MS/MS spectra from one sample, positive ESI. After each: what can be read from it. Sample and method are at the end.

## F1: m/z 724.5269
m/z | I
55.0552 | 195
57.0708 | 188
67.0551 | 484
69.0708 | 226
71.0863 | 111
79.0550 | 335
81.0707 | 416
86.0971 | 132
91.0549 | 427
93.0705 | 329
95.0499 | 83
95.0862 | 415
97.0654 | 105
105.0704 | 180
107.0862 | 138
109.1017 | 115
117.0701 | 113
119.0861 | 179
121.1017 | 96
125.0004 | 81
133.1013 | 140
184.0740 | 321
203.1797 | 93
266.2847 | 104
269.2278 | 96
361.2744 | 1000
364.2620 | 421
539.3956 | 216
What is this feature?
Composition C41H75NO7P+; not identified further. Eluted at 3.1 min.
Assigned peaks: 55.0552: C4H7+; 57.0708: C4H9+; 67.0551: C5H7+; 69.0708: C5H9+; 71.0863: C5H11+; 79.0550: C6H7+; 81.0707: C6H9+; 86.0971: C5H12N+; 91.0549: C7H7+; 93.0705: C7H9+; 95.0499: C6H7O+; 95.0862: C7H11+; 97.0654: C6H9O+; 105.0704: C8H9+; 107.0862: C8H11+; 109.1017: C8H13+; 117.0701: C9H9+; 119.0861: C9H11+; 121.1017: C9H13+; 125.0004: C2H6O4P+; 133.1013: C10H13+; 184.0740: C5H15NO4P+; 203.1797: C15H23+; 266.2847: C18H36N+; 269.2278: C20H29+; 361.2744: C23H37O3+; 364.2620: C18H39NO4P+

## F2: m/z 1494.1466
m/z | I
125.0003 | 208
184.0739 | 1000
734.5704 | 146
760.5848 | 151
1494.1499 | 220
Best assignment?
Unassigned. Eluted at 3.1 min.

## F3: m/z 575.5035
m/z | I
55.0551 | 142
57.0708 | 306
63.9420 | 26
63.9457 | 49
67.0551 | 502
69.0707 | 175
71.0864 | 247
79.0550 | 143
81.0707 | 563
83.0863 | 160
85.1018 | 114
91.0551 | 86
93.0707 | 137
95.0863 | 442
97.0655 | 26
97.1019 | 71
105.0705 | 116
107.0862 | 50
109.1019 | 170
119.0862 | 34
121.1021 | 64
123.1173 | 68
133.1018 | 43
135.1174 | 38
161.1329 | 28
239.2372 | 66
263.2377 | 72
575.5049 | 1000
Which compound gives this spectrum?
C37H67O4+; most likely C37H68O5 as [M+H-H2O]+. No structure assigned. Class: Glycerolipids. Eluted at 3.1 min.
Assigned peaks: 55.0551: C4H7+; 57.0708: C4H9+; 67.0551: C5H7+; 69.0707: C5H9+; 71.0864: C5H11+; 79.0550: C6H7+; 81.0707: C6H9+; 83.0863: C6H11+; 85.1018: C6H13+; 91.0551: C7H7+; 93.0707: C7H9+; 95.0863: C7H11+; 97.0655: C6H9O+; 97.1019: C7H13+; 105.0705: C8H9+; 107.0862: C8H11+; 109.1019: C8H13+; 119.0862: C9H11+; 121.1021: C9H13+; 123.1173: C9H15+; 133.1018: C10H13+; 135.1174: C10H15+; 161.1329: C12H17+; 263.2377: C18H31O+; 575.5049: C37H67O4+ precursor

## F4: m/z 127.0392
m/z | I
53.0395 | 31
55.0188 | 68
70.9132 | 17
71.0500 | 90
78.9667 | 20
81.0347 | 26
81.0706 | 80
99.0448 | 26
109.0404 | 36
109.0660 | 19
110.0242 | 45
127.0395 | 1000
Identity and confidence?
Composition C6H7O3+; not identified further. Eluted at 3.2 min.
Assigned peaks: 53.0395: C4H5+ (C2H2O3 lost); 55.0188: C3H3O+ (C3H4O2 lost); 71.0500: C4H7O+ (C2O2 lost); 81.0347: C5H5O+ (CH2O2 lost); 99.0448: C5H7O2+ (CO lost); 127.0395: C6H7O3+ precursor

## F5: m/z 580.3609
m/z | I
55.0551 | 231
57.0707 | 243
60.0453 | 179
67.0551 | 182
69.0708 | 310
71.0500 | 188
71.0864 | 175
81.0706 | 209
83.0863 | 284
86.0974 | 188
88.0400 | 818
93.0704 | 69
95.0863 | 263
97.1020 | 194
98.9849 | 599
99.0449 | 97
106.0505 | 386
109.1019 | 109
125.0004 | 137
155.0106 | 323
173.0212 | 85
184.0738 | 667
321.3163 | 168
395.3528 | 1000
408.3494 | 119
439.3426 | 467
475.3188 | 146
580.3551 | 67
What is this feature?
Composition C28H55NO9P+; not identified further. Class: Glycerophospholipids. Eluted at 3.1 min.
Assigned peaks: 55.0551: C4H7+; 57.0707: C4H9+; 60.0453: C2H6NO+; 67.0551: C5H7+; 69.0708: C5H9+; 71.0500: C4H7O+; 71.0864: C5H11+; 81.0706: C6H9+; 83.0863: C6H11+; 86.0974: C5H12N+; 88.0400: C3H6NO2+; 93.0704: C7H9+; 95.0863: C7H11+; 97.1020: C7H13+; 98.9849: H4O4P+; 99.0449: C5H7O2+; 106.0505: C3H8NO3+; 109.1019: C8H13+; 125.0004: C2H6O4P+; 155.0106: C3H8O5P+; 173.0212: C3H10O6P+; 184.0738: C5H15NO4P+; 321.3163: C22H41O+; 395.3528: C25H47O3+; 408.3494: C25H46NO3+; 439.3426: C26H47O5+

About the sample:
MS platform: Q Exactive Plus
Run type: blank
Method: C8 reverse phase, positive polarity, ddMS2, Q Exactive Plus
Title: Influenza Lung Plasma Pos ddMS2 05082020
